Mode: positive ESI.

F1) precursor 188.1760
• 188.1760/345 "precursor"
• 171.1495/384 "C9H19N2O+ (loss of NH3)"
• 161.0522/60
• 147.0253/298
• 144.1134/129 "C6H14N3O+ (loss of C3H8)"
• 144.1022/90
• 130.0865/127
• 130.0501/995
• 129.1024/88 "C6H13N2O+ (loss of C3H9N)"
• 129.0147/65
• 126.0916/297
• 119.0304/72
• 117.1024/161 "C5H13N2O+ (loss of C4H9N)"
• 114.0916/88 "C6H12NO+ (loss of C3H10N2)"
• 102.0551/82
• 101.0599/117
• 100.0759/893 "C5H10NO+ (loss of C4H12N2)"
• 85.0286/64
• 84.0810/243 "C5H10N+ (loss of C4H12N2O)"
• 84.0446/99 "C4H6NO+ (loss of C5H16N2)"
• 72.0812/999 "C4H10N+ (loss of C5H12N2O)"
• 60.0813/503 "C3H10N+ (loss of C6H12N2O)"
Annotation: C9H22N3O+; most likely C9H21N3O as [M+H]+. No structure assigned. RT 15 s.

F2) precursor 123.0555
• 123.0555/999 "precursor"
• 110.0477/26
• 105.0371/17
• 105.0337/14
• 100.0244/23
• 99.0555/36
• 96.0638/23
• 96.0446/104 "C5H6NO+ (loss of HCN)"
• 95.0605/360 "C5H7N2+ (loss of CO)"
• 89.0599/7
• 82.0484/29
• 82.0140/9
• 81.0450/694 "C4H5N2+ (loss of C2H2O)"
• 80.0498/155 "C5H6N+ (loss of HNCO)"
• 79.0545/22
• 79.0182/13
• 78.0340/8
• 68.0499/18
Annotation: Composition C6H7N2O+; not identified further. RT 18 s.

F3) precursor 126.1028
• 126.1028/384 "precursor"
• 120.9810/37
• 110.0795/63
• 110.0089/17
• 109.0762/999 "C6H9N2+ (loss of NH3)"
• 109.0286/36
• 108.0446/16
• 108.0116/27
• 105.0035/36
• 102.9704/128
• 100.0245/45
• 98.0602/28
• 97.0762/45 "C5H9N2+ (loss of CH3N)"
• 86.9929/22
• 84.9599/925
• 84.0810/133 "C5H10N+ (loss of CH2N2)"
• 84.0446/19
• 82.0654/43 "C5H8N+ (loss of CH4N2)"
• 82.0140/17
• 81.0450/34
• 68.0499/34
• 56.9653/50
Annotation: C6H12N3+; most likely C6H11N3 as [M+H]+. No structure assigned. RT 18 s.

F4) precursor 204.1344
• 204.1345/999 "precursor"
• 186.0763/11
• 173.0923/18 "C7H13N2O3+ (loss of CH5N)"
• 159.1322/29
• 158.1291/377 "C7H16N3O+ (loss of CH2O2)"
• 145.0498/28
• 138.0552/11
• 134.0814/228 "C5H12NO3+ (loss of C3H6N2)"
• 126.0552/23 "C6H8NO2+ (loss of C2H10N2O)"
• 117.0548/36 "C5H9O3+ (loss of C3H9N3)"
• 100.0759/43 "C5H10NO+ (loss of C3H8N2O2)"
• 88.0872/15 "C3H10N3+ (loss of C5H8O3)"
• 88.0759/23 "C4H10NO+ (loss of C4H8N2O2)"
• 85.0286/183 "C4H5O2+ (loss of C4H13N3O)"
• 84.0810/14
• 84.0446/13
• 71.0608/92 "C3H7N2+ (loss of C5H11NO3)"
• 71.0495/119 "C4H7O+ (loss of C4H11N3O2)"
• 70.0655/24 "C4H8N+ (loss of C4H10N2O3)"
• 60.0813/37 "C3H10N+ (loss of C5H8N2O3)"
• 60.0449/20 "C2H6NO+ (loss of C6H12N2O2)"
• 57.0453/59 "C2H5N2+ (loss of C6H13NO3)"
Annotation: C8H18N3O3+; most likely C8H17N3O3 as [M+H]+. No structure assigned. RT 20 s.
Ranked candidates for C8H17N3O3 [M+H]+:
  CN=C(NC)NCCCC(O)C(=O)O (in silico) (0.19)
  other (0.81)

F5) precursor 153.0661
• 153.0662/999 "precursor"
• 136.0872/56
• 136.0397/25 "C7H6NO2+ (loss of NH3)"
• 130.0171/29
• 129.0204/8
• 126.0552/28 "C6H8NO2+ (loss of HCN)"
• 122.0239/9 "C6H4NO2+ (loss of CH5N)"
• 121.0650/7
• 113.9640/9
• 112.0871/62
• 112.0507/30
• 112.0064/7
• 110.0603/19 "C6H8NO+ (loss of HNCO)"
• 108.0810/16
• 102.0221/12
• 101.0254/6
• 95.0605/201 "C5H7N2+ (loss of C2H2O2)"
• 92.0496/20 "C6H6N+ (loss of CH3NO2)"
• 59.0735/7
• 58.0657/6
Annotation: C7H9N2O2+; most likely C7H8N2O2 as [M+H]+. No structure assigned. RT 23 s.
Ranked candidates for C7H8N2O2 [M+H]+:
  N1-Methyl-2-pyridone-5-carboxamide, Cn1cc(C(N)=O)ccc1=O (0.34)
  other (0.66)

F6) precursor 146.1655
• 146.1655/153 "precursor"
• 130.0865/82
• 130.0502/79
• 129.1388/171 "C7H17N2+ (loss of NH3)"
• 123.9646/27
• 113.1156/19
• 112.1123/272
• 105.9540/13
• 102.0551/84
• 100.1122/20
• 100.0759/10
• 88.0395/23
• 87.0442/26
• 86.0602/184
• 84.0810/196
• 84.0446/237
• 75.0920/87 "C3H11N2+ (loss of C4H9N)"
• 73.0845/46
• 72.0812/999 "C4H10N+ (*CCCCN)"
• 60.0813/15
• 58.0657/62 "C3H8N+ (loss of C4H12N2)"
Annotation: spermidine, NCCCCNCCCN; C7H19N3, [M+H]+. No standard was run. RT 24 s.
Ranked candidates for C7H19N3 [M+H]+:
  spermidine, NCCCCNCCCN (0.92)
  other (0.08)

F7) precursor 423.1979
• 387.1770/288 "C17H27N2O8+ (loss of 2 H2O)"
• 369.1661/93 "C17H25N2O7+ (loss of 3 H2O)"
• 340.1591/161
• 339.1558/999 "C16H23N2O6+ (loss of CH8O4)"
• 261.1454/154 "C11H21N2O5+ (loss of C6H10O5)"
• 230.1392/178 "C11H20NO4+ (loss of C6H11NO6)"
• 226.0716/140 "C10H12NO5+ (loss of C7H19NO5)"
• 212.1286/111 "C11H18NO3+"
• 210.1129/67 "C11H16NO3+"
• 196.1334/100 "C11H18NO2+"
• 194.1181/62 "C11H16NO2+"
• 175.1193/61
• 164.1074/407 "C10H14NO+"
• 160.0759/73 "C10H10NO+"
• 148.0607/128 "C5H10NO4+"
• 147.1133/80 "C6H15N2O2+"
• 136.0761/84 "C8H10NO+"
• 130.0864/75 "C6H12NO2+"
• 86.0966/404 "C5H12N+"
• 84.0810/98 "C5H10N+"
• 81.0339/112 "C5H5O+"
• 70.0656/61 "C4H8N+"
Annotation: C17H31N2O10+; most likely C17H30N2O10 as [M+H]+. No structure assigned. RT 25 s.
Ranked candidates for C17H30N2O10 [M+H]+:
  N-Fructosyl isoleucylglutamate, CCC(C)C(NCC1(O)OCC(O)C(O)C1O)C(=O)NC(CCC(=O)O)C(=O)O (0.14)
  CC(C)CC(NCC(=O)C(O)C(O)C(O)CO)C(=O)NC(CCC(=O)O)C(=O)O (in silico) (0.10)
  other (0.76)

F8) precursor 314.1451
• 252.1351/12
• 209.0925/13
• 184.0609/27
• 166.0502/17
• 150.0634/46
• 150.0553/19
• 149.0601/999 "C9H9O2+ (loss of C2H15NO7)"
• 145.0499/16
• 140.0708/13
• 135.0654/168 "C5H11O4+ (loss of C6H13NO5)"
• 127.0392/20
• 121.0649/13
• 116.0709/37
• 105.0337/139 "C7H5O+"
• 90.0632/25
• 89.1074/18
• 89.0599/625 "C4H9O2+"
• 85.0286/59 "C4H5O2+"
• 84.0810/26
• 72.0812/31
• 71.0496/47 "C4H7O+"
• 70.0656/49
Annotation: Composition C11H24NO9+; not identified further. RT 26 s.

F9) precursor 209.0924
• 209.0924/305 "precursor"
• 192.1022/53
• 182.1007/39
• 182.0815/82 "C9H12NO3+ (loss of HCN)"
• 181.0974/361 "C9H13N2O2+ (loss of CO)"
• 164.0707/41 "C9H10NO2+ (loss of CH3NO)"
• 149.0600/492 "C9H9O2+ (loss of CH4N2O)"
• 147.0653/40
• 129.0547/74 "C6H9O3+ (loss of C4H4N2)"
• 125.0711/37
• 121.0650/999 "C8H9O+ (loss of C2H4N2O2)"
• 121.0286/52 "C7H5O2+ (loss of C3H8N2O)"
• 105.0337/310 "C7H5O+ (loss of C3H8N2O2)"
• 98.0601/36
• 93.0700/44 "C7H9+ (loss of C3H4N2O3)"
• 87.0443/78 "C4H7O2+ (loss of C6H6N2O)"
• 86.0966/102
• 84.0809/42 "C5H10N+ (loss of C5H3NO3)"
• 84.0446/207 "C4H6NO+ (loss of C6H7NO2)"
• 81.0337/51 "C5H5O+ (loss of C5H8N2O2)"
• 70.0655/793 "C4H8N+ (loss of C6H5NO3)"
• 65.0389/43 "C5H5+ (loss of C5H8N2O3)"
Annotation: Composition C10H13N2O3+; not identified further. Class: Diazines. RT 27 s.

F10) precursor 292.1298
• 276.1461/55
• 276.1071/96
• 275.1756/182
• 275.1030/533 "C14H15N2O4+ (loss of NH3)"
• 248.1122/70
• 247.1080/563 "C13H15N2O3+ (loss of CH3NO)"
• 205.1059/60
• 204.1023/524 "C12H14NO2+ (loss of C2H4N2O2)"
• 202.0863/109 "C12H12NO2+ (loss of C2H6N2O2)"
• 182.1008/91
• 181.0975/97 "C9H13N2O2+ (loss of C5H5NO2)"
• 153.0661/100 "C7H9N2O2+ (loss of C7H9NO2)"
• 147.0443/281 "C9H7O2+ (loss of C5H11N3O2)"
• 137.0792/71
• 136.0760/999 "C8H10NO+ (loss of C6H8N2O3)"
• 107.0493/648 "C7H7O+ (loss of C7H11N3O3)"
• 102.0915/133 "C5H12NO+ (loss of C9H6N2O3)"
• 102.0553/67 "C4H8NO2+ (loss of C10H10N2O2)"
• 85.0285/59 "C4H5O2+"
• 84.0810/118 "C5H10N+"
• 84.0446/239 "C4H6NO+"
• 72.0812/345 "C4H10N+"
Annotation: C14H18N3O4+; most likely C14H17N3O4 as [M+H]+. No structure assigned. Class: Carboxylic acids and derivatives. RT 29 s.
Ranked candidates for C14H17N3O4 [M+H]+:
  NC(=O)CCC1NC(=O)C(Cc2ccc(O)cc2)NC1=O (in silico) (0.20)
  other (0.80)

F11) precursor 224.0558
• 178.0864/57
• 165.0548/41 "C9H9O3+ (loss of CHNO2)"
• 164.0345/11
• 163.0585/105
• 162.0552/999 "C9H8NO2+ (loss of CH2O3)"
• 155.9751/12
• 134.0603/16
• 132.0810/27
• 121.0649/23
• 93.0700/37
• 79.0545/14
• 58.0656/14
Annotation: C10H10NO5+; most likely C10H9NO5 as [M+H]+. No structure assigned. RT 31 s.
Ranked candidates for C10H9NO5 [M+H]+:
  2,3-dihydro-3,5-dihydroxy-2-oxo-3-indoleacetic acid, O=C(O)CC1(O)C(=O)Nc2ccc(O)cc21 (0.40)
  CC1(OC(=O)O)CC2=CC(=O)C(=O)C=C2N1 (0.05)
  4,6-dihydroxy-2-oxo-1,3-dihydroquinoline-4-carboxylic acid, O=C1CC(O)(C(=O)O)c2cc(O)ccc2N1 (0.04)
  other (0.51)

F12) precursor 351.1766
• 315.1551/138 "C14H23N2O6+ (loss of 2 H2O)"
• 297.1445/97 "C14H21N2O5+ (loss of 3 H2O)"
• 269.1497/32
• 268.1381/133
• 267.1344/999 "C13H19N2O4+ (loss of CH8O4)"
• 231.0432/31
• 222.1319/53
• 221.1288/276 "C12H17N2O2+ (loss of C2H10O6)"
• 215.1391/37
• 189.1236/79 "C8H17N2O3+ (loss of C6H10O5)"
• 171.0654/36
• 169.1341/34
• 162.0549/87 "C9H8NO2+ (loss of C5H19NO6)"
• 156.0658/48 "C7H10NO3+ (loss of C7H17NO5)"
• 143.1182/82 "C7H15N2O+"
• 140.0709/48 "C7H10NO2+"
• 132.1021/70 "C6H14NO2+"
• 130.0501/31
• 108.0445/65 "C6H6NO+"
• 97.0284/32
• 86.0966/94 "C5H12N+"
• 84.0811/33
Annotation: C14H27N2O8+; most likely C14H26N2O8 as [M+H]+. No structure assigned. Class: Carboxylic acids and derivatives. RT 35 s.

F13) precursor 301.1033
• 285.0038/157
• 227.0666/239 "C9H11N2O5+ (loss of C3H6O2)"
• 209.0559/436 "C9H9N2O4+ (loss of C3H8O3)"
• 205.0973/131 "C11H13N2O2+ (loss of CH4O5)"
• 191.0453/720 "C9H7N2O3+ (loss of C3H10O4)"
• 188.0709/151 "C11H10NO2+ (loss of CH7NO5)"
• 179.0454/999 "C8H7N2O3+ (loss of C4H10O4)"
• 167.0450/139 "C7H7N2O3+ (loss of C5H10O4)"
• 163.0753/311 "C10H11O2+ (loss of C2H6N2O5)"
• 163.0507/165 "C8H7N2O2+ (loss of C4H10O5)"
• 155.0453/374 "C6H7N2O3+ (loss of C6H10O4)"
• 148.0394/135 "C8H6NO2+ (loss of C4H11NO5)"
• 139.0505/343 "C6H7N2O2+ (loss of C6H10O5)"
• 132.0661/118 "C5H10NO3+ (loss of C7H7NO4)"
• 125.0346/492 "C5H5N2O2+ (loss of C7H12O5)"
• 105.0335/120 "C7H5O+ (loss of C5H12N2O6)"
• 102.0915/138 "C5H12NO+ (loss of C7H5NO6)"
• 86.0966/141 "C5H12N+"
• 85.0286/248 "C4H5O2+"
• 84.0809/135 "C5H10N+"
• 70.0656/130 "C4H8N+"
• 57.0340/174 "C3H5O+"
Annotation: C12H17N2O7+; most likely C12H16N2O7 as [M+H]+. No structure assigned. RT 40 s.

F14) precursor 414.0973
• 335.1432/59
• 334.1399/161 "C16H20N3O5+ (loss of SO3)"
• 333.1284/55
• 332.1249/320 "C16H18N3O5+ (loss of H2O3S)"
• 318.1173/101
• 317.1137/432 "C16H17N2O5+ (loss of H3NO3S)"
• 300.1061/51
• 251.0263/38
• 190.0502/38
• 175.1546/40
• 170.0600/186
• 162.0551/185 "C9H8NO2+"
• 160.0954/59
• 159.0920/999 "C10H11N2+"
• 157.0764/278 "C10H9N2+"
• 152.8340/38
• 144.0809/207 "C10H10N+"
• 132.0811/161 "C9H10N+"
• 130.0654/202 "C9H8N+"
• 103.0390/38
• 91.8915/57
• 84.0446/128 "C4H6NO+"
Annotation: C16H20N3O8S+; most likely C16H19N3O8S as [M+H]+. No structure assigned. Class: Carboxylic acids and derivatives. RT 58 s.
Ranked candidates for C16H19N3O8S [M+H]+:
  O=C(O)CCC(NC(=O)C(Cc1c[nH]c2ccccc12)NS(=O)(=O)O)C(=O)O (in silico) (0.07)
  NC(Cc1c[nH]c2ccccc12)C(=O)NC(CCC(=O)OS(=O)(=O)O)C(=O)O (in silico) (0.04)
  NC(Cc1cn(S(=O)(=O)O)c2ccccc12)C(=O)NC(CCC(=O)O)C(=O)O (in silico) (0.03)
  other (0.86)

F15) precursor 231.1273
• 231.1278/999 "precursor"
• 214.1012/443 "C9H16N3OS+ (loss of NH3)"
• 213.0327/83
• 208.9552/136
• 189.1062/56 "C8H17N2OS+ (loss of CH2N2)"
• 186.1131/80
• 185.1652/174
• 185.0382/67
• 184.1168/62
• 174.0221/166
• 172.0793/352 "C8H14NOS+ (loss of CH5N3)"
• 171.0954/271 "C8H15N2S+ (loss of CH4N2O)"
• 166.0982/56 "C8H12N3O+ (loss of CH7NS)"
• 156.0116/184
• 116.0704/65
• 115.0867/251 "C5H11N2O+ (loss of C4H8N2S)"
• 114.1028/444 "C5H12N3+ (loss of C4H7NOS)"
• 101.0058/421 "C4H5OS+ (loss of C5H14N4)"
• 91.8918/70
• 86.0967/66 "C5H12N+ (loss of C4H7N3OS)"
• 84.9600/97
• 72.0812/139 "C4H10N+ (loss of C5H9N3OS)"
Annotation: C9H19N4OS+; most likely C9H18N4OS as [M+H]+. No structure assigned. Class: Carboxylic acids and derivatives. RT 60 s.
Ranked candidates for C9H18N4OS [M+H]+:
  CSC=CC(=O)NCCCCNC(=N)N (in silico) (0.16)
  CSC=CC(=O)NC(=N)NCCCCN (in silico) (0.04)
  other (0.80)

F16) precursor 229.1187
• 185.1652/44
• 184.1164/92
• 183.1131/854 "C9H15N2O2+ (loss of CH2O2)"
• 174.0223/53
• 172.0792/107
• 171.0952/50
• 156.1216/90
• 155.1182/999 "C8H15N2O+ (loss of C2H2O3)"
• 149.0600/111 "C9H9O2+ (loss of CH8N2O2)"
• 138.0916/185 "C8H12NO+ (loss of C2H5NO3)"
• 116.0708/451 "C5H10NO2+ (loss of C5H7NO2)"
• 115.0504/710 "C4H7N2O2+ (loss of C6H10O2)"
• 114.1028/56
• 112.1122/80 "C7H14N+ (loss of C3H3NO4)"
• 101.0057/89
• 99.0554/53 "C4H7N2O+ (loss of C6H10O3)"
• 87.0555/61 "C3H7N2O+ (loss of C7H10O3)"
• 86.0967/333 "C5H12N+ (loss of C5H5NO4)"
• 72.0812/220 "C4H10N+ (loss of C6H7NO4)"
• 70.0656/124 "C4H8N+ (loss of C6H9NO4)"
• 70.0292/51 "C3H4NO+ (loss of C7H13NO3)"
• 69.0703/87 "C5H9+ (loss of C5H8N2O4)"
Annotation: C10H17N2O4+; most likely C10H16N2O4 as [M+H]+. No structure assigned. RT 63 s.

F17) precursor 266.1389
• 266.1391/80 "precursor"
• 250.1445/34
• 208.0695/110
• 207.0655/999 "C11H11O4+ (loss of C3H9N)"
• 204.1023/135 "C12H14NO2+ (loss of C2H6O2)"
• 193.0176/48
• 178.0581/39
• 177.0549/172 "C10H9O3+ (loss of C4H11NO)"
• 170.9996/20
• 170.1105/21
• 166.8750/22
• 163.0755/125 "C10H11O2+ (loss of C4H9NO2)"
• 163.0392/107 "C9H7O3+ (loss of C5H13NO)"
• 147.0445/58 "C9H7O2+ (loss of C5H13NO2)"
• 145.0288/63 "C9H5O2+ (loss of C5H15NO2)"
• 122.0714/43
• 105.0338/159 "C7H5O+ (loss of C7H15NO3)"
• 89.1077/21
• 87.0443/70 "C4H7O2+ (loss of C10H13NO2)"
• 72.0812/40
• 59.0497/21
Annotation: C14H20NO4+; most likely C14H20NO4 as [M]+. No structure assigned. RT 64 s.
Ranked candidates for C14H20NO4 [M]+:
  Caffeoylcholine, C[N+](C)(C)CCOC(=O)C=Cc1ccc(O)c(O)c1 (0.22)
  other (0.78)

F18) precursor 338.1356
• 280.7997/21
• 263.1030/83 "C13H15N2O4+ (loss of C2H5NO2)"
• 245.0926/31
• 236.1120/110
• 235.1082/999 "C12H15N2O3+ (loss of C3H5NO3)"
• 223.1086/37
• 218.0818/121 "C12H12NO3+ (loss of C3H8N2O3)"
• 217.0981/39
• 189.1230/26
• 189.1024/64 "C11H13N2O+ (loss of C4H7NO5)"
• 176.0708/37
• 172.0756/29
• 146.0607/27
• 136.0758/35
• 132.0811/28
• 130.0655/83 "C9H8N+"
• 122.0714/44 "C6H8N3+"
• 121.0844/82
• 120.0810/866 "C8H10N+"
• 88.0395/39
• 74.0240/41 "C2H4NO2+"
• 70.0291/58 "C3H4NO+"
Annotation: C15H20N3O6+; most likely C15H19N3O6 as [M+H]+. No structure assigned. RT 65 s.
Ranked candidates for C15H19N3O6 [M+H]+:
  Asp-Phe-Gly, NC(CC(=O)O)C(=O)NC(Cc1ccccc1)C(=O)NCC(=O)O (0.47)
  NC(CC(=O)NC(Cc1ccccc1)C(=O)NCC(=O)O)C(=O)O (in silico) (0.03)
  other (0.50)

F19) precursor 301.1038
• 209.0558/262 "C9H9N2O4+ (loss of C3H8O3)"
• 191.0455/429 "C9H7N2O3+ (loss of C3H10O4)"
• 180.0491/55
• 179.0455/999 "C8H7N2O3+ (loss of C4H10O4)"
• 167.0450/63 "C7H7N2O3+ (loss of C5H10O4)"
• 166.0498/65 "C8H8NO3+ (loss of C4H9NO4)"
• 163.0754/104 "C10H11O2+ (loss of C2H6N2O5)"
• 156.0272/131
• 155.0452/85 "C6H7N2O3+ (loss of C6H10O4)"
• 151.0506/256 "C7H7N2O2+ (loss of C5H10O5)"
• 139.0503/113 "C6H7N2O2+ (loss of C6H10O5)"
• 130.1242/46
• 125.0347/284 "C5H5N2O2+ (loss of C7H12O5)"
• 105.0338/125 "C7H5O+ (loss of C5H12N2O6)"
• 89.0600/65 "C4H9O2+"
• 86.0967/68 "C5H12N+"
• 85.0287/109 "C4H5O2+"
• 70.0655/61 "C4H8N+"
• 58.0406/47
• 57.0341/91 "C3H5O+"
Annotation: C12H17N2O7+; most likely C12H16N2O7 as [M+H]+. No structure assigned. RT 68 s.

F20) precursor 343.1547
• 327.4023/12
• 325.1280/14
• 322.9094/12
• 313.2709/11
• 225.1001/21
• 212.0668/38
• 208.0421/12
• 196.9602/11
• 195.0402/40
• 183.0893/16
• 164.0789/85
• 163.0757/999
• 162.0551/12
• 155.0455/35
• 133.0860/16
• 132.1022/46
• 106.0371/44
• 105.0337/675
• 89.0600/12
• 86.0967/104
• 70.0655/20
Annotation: No confident match or formula. RT 80 s.

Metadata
Species: Mus musculus
Mass spectrometer: Q Exactive
Method: C18 positive mode DDA Q Exactive
Material: feces
Study: Maternal Infant Mouse Antibiotics
Tags: antibiotics, milk
Accession: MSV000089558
